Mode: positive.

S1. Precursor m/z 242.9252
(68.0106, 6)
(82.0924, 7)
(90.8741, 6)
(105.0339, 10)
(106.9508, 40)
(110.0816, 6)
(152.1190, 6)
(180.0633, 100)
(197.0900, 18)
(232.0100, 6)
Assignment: Unassigned. It comes off at 1437 s.

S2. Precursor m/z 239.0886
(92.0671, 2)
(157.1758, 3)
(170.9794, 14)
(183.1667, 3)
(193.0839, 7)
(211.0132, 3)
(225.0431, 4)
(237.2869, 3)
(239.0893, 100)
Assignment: Unknown. It comes off at 1438 s.

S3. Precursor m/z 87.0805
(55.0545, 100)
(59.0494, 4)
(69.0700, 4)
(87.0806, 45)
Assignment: C5H11O+; most likely C5H10O as [M+H]+. No structure assigned. Likely class: Organooxygen compounds. (p = 1.00). It comes off at 1443 s.
Structure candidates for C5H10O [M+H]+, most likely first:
  Pentanal, CCCCC=O (0.06)
  2-Pentanone, CCCC(C)=O (0.05)
  Isovaleraldehyde, CC(C)CC=O (0.05)
  none of these (0.84)
Peak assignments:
  87.0806 = precursor
  69.0700 = C5H9+ (loss of H2O)
  59.0494 = C3H7O+ (loss of C2H4)
  55.0545 = C4H7+ (loss of CH4O)

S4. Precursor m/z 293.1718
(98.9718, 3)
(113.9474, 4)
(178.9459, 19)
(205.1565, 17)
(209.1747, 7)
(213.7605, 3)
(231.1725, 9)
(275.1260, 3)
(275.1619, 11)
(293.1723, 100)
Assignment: Not annotated. It comes off at 1444 s.

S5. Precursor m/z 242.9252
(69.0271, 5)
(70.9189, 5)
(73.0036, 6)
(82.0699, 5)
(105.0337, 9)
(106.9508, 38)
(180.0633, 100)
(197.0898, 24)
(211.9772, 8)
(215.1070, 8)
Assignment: Unknown. It comes off at 1448 s.

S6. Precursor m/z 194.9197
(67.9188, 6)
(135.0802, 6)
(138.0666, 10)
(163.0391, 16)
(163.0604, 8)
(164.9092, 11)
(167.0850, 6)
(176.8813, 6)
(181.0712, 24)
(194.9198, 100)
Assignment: No annotation. It comes off at 1454 s.

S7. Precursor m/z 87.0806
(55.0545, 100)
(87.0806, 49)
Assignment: C5H11O+; most likely C5H10O as [M+H]+. No structure assigned. Likely class: Organooxygen compounds. (p = 1.00). It comes off at 1457 s.
Structure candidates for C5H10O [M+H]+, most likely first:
  Pentanal, CCCCC=O (0.06)
  2-Pentanone, CCCC(C)=O (0.05)
  Isovaleraldehyde, CC(C)CC=O (0.05)
  none of these (0.84)
Peak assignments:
  87.0806 = precursor
  55.0545 = C4H7+ (loss of CH4O)

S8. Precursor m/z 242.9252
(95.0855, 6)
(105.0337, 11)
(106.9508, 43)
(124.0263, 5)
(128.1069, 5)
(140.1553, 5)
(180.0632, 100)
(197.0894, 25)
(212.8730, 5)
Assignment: No annotation. It comes off at 1459 s.

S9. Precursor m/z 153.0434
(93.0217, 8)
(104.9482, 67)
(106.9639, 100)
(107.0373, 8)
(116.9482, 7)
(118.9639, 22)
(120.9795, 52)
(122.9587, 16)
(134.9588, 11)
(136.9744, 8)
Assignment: Unknown. It comes off at 1461 s.

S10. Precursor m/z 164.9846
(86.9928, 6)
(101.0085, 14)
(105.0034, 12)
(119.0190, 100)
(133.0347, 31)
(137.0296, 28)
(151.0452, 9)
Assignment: No confident match or formula. It comes off at 1464 s.

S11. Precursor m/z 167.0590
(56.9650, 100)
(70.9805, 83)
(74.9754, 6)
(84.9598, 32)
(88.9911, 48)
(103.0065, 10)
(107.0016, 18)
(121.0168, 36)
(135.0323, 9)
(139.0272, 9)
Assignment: No annotation. It comes off at 1471 s.

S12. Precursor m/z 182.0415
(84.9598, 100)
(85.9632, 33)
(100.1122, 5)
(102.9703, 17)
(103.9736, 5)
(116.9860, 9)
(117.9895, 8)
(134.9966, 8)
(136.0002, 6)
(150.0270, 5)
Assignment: No annotation. It comes off at 1473 s.

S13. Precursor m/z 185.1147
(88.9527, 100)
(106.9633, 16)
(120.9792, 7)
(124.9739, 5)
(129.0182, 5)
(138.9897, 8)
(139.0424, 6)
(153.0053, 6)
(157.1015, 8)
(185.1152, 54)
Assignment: Not annotated. It comes off at 1476 s.

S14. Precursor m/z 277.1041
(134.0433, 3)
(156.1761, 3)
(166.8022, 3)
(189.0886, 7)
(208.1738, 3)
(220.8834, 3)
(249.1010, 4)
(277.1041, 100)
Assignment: Unassigned. It comes off at 1478 s.

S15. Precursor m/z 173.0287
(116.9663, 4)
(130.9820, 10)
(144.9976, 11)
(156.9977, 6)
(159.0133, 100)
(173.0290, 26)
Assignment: No annotation. It comes off at 1480 s.

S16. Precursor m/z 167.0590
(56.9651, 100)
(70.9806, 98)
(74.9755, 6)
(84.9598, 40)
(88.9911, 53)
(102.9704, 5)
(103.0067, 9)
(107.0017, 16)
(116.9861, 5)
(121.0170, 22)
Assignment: Unknown. It comes off at 1482 s.

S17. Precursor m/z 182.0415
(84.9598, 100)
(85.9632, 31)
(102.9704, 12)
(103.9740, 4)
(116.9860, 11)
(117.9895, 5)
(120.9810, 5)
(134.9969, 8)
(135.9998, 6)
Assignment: No annotation. It comes off at 1483 s.

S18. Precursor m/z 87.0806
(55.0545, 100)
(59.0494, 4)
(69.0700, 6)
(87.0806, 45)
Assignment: C5H11O+; most likely C5H10O as [M+H]+. No structure assigned. Likely class: Organooxygen compounds. (p = 1.00). It comes off at 1489 s.
Structure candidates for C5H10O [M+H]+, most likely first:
  Pentanal, CCCCC=O (0.06)
  2-Pentanone, CCCC(C)=O (0.05)
  Isovaleraldehyde, CC(C)CC=O (0.05)
  none of these (0.84)
Peak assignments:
  87.0806 = precursor
  69.0700 = C5H9+ (loss of H2O)
  59.0494 = C3H7O+ (loss of C2H4)
  55.0545 = C4H7+ (loss of CH4O)

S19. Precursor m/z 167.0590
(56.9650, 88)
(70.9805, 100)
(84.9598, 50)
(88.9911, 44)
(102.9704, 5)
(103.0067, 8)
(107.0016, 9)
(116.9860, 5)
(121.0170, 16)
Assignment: No annotation. It comes off at 1492 s.

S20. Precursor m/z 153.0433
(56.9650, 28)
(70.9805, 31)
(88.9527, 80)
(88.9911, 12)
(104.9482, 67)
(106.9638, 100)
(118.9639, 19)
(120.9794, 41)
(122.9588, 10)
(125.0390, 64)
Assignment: No annotation. It comes off at 1493 s.

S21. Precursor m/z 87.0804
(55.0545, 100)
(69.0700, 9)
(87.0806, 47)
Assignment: C5H11O+; most likely C5H10O as [M+H]+. No structure assigned. Likely class: Organooxygen compounds. (p = 1.00). It comes off at 1501 s.
Structure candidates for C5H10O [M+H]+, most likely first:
  Pentanal, CCCCC=O (0.06)
  2-Pentanone, CCCC(C)=O (0.05)
  Isovaleraldehyde, CC(C)CC=O (0.05)
  none of these (0.84)
Peak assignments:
  87.0806 = precursor
  69.0700 = C5H9+ (loss of H2O)
  55.0545 = C4H7+ (loss of CH4O)

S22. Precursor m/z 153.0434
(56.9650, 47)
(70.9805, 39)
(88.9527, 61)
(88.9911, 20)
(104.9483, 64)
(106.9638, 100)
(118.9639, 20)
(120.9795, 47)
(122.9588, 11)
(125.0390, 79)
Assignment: No confident match or formula. It comes off at 1504 s.

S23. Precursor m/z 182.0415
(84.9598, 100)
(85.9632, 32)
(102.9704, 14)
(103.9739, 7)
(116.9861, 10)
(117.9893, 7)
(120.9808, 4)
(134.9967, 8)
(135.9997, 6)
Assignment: Unassigned. It comes off at 1505 s.

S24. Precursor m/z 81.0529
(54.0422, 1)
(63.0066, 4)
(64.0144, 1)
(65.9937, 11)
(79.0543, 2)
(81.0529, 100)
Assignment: Unassigned. It comes off at 1506 s.

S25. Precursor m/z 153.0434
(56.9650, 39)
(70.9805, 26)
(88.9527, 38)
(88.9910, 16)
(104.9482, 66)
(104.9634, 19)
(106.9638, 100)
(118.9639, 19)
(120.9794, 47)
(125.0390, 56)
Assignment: No confident match or formula. It comes off at 1514 s.

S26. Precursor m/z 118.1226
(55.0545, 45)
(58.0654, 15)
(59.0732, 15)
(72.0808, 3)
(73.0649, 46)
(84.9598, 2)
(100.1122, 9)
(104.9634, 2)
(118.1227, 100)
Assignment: C6H16NO+; most likely C6H15NO as [M+H]+. No structure assigned. (p = 0.89). It comes off at 1521 s.
Structure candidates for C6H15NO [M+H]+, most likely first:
  2-(Dimethylamino)-2-methylpropan-1-ol, CN(C)C(C)(C)CO (0.08)
  4-(dimethylamino)butan-1-ol, CN(C)CCCCO (0.08)
  none of these (0.84)
Peak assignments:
  118.1227 = precursor
  100.1122 = C6H14N+ (loss of H2O)
  73.0649 = C4H9O+ (loss of C2H7N)
  72.0808 = C4H10N+ (loss of C2H6O)
  58.0654 = C3H8N+ (loss of C3H8O)
  55.0545 = C4H7+ (loss of C2H9NO)

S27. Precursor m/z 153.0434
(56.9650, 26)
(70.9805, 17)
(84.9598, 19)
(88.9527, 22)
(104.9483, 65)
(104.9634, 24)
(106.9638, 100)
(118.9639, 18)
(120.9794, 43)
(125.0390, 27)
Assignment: No confident match or formula. It comes off at 1525 s.

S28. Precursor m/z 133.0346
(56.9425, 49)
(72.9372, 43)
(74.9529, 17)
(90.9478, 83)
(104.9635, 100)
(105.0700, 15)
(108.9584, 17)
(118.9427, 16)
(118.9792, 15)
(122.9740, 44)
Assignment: Unassigned. It comes off at 1527 s.

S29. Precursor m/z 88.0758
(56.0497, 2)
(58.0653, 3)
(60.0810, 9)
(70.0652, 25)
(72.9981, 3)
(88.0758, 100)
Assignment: C4H10NO+; most likely C4H9NO as [M+H]+. No structure assigned. (p = 0.79). It comes off at 1530 s.
Structure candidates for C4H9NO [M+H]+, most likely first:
  2-methylazetidin-2-ol, CC1(O)CCN1 (0.04)
  3-aminobut-3-en-2-ol, C=C(N)C(C)O (0.04)
  1-imino-2-methylpropan-2-ol, CC(C)(O)C=N (0.03)
  none of these (0.89)
Peak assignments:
  88.0758 = precursor
  70.0652 = C4H8N+ (loss of H2O)
  60.0810 = C3H10N+ (loss of CO)
  58.0653 = C3H8N+ (loss of CH2O)
  56.0497 = C3H6N+ (loss of CH4O)

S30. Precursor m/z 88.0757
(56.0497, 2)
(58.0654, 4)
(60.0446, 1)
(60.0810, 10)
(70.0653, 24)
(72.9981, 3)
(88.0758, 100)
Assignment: C4H10NO+; most likely C4H9NO as [M+H]+. No structure assigned. (p = 1.00). It comes off at 1542 s.
Structure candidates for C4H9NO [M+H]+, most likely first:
  2-(1-Aziridinyl)ethanol, OCCN1CC1 (0.10)
  butanal oxime, CCCC=NO (0.03)
  N-propylformamide, CCCNC=O (0.03)
  none of these (0.84)
Peak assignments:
  88.0758 = precursor
  70.0653 = C4H8N+ (loss of H2O)
  60.0810 = C3H10N+ (loss of CO)
  60.0446 = C2H6NO+ (loss of C2H4)
  58.0654 = C3H8N+ (loss of CH2O)
  56.0497 = C3H6N+ (loss of CH4O)

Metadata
MS platform: Q Exactive HF
Study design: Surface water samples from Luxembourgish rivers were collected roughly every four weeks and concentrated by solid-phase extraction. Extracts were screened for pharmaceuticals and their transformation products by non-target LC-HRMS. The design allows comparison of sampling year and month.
Sample: method: LC-HRMS Q Exactive HF, positive mode; extract: solid-phase extraction (HLB disk), acetonitrile/water 10:90; material: river surface water; setting: river, Luxembourg monitoring
Data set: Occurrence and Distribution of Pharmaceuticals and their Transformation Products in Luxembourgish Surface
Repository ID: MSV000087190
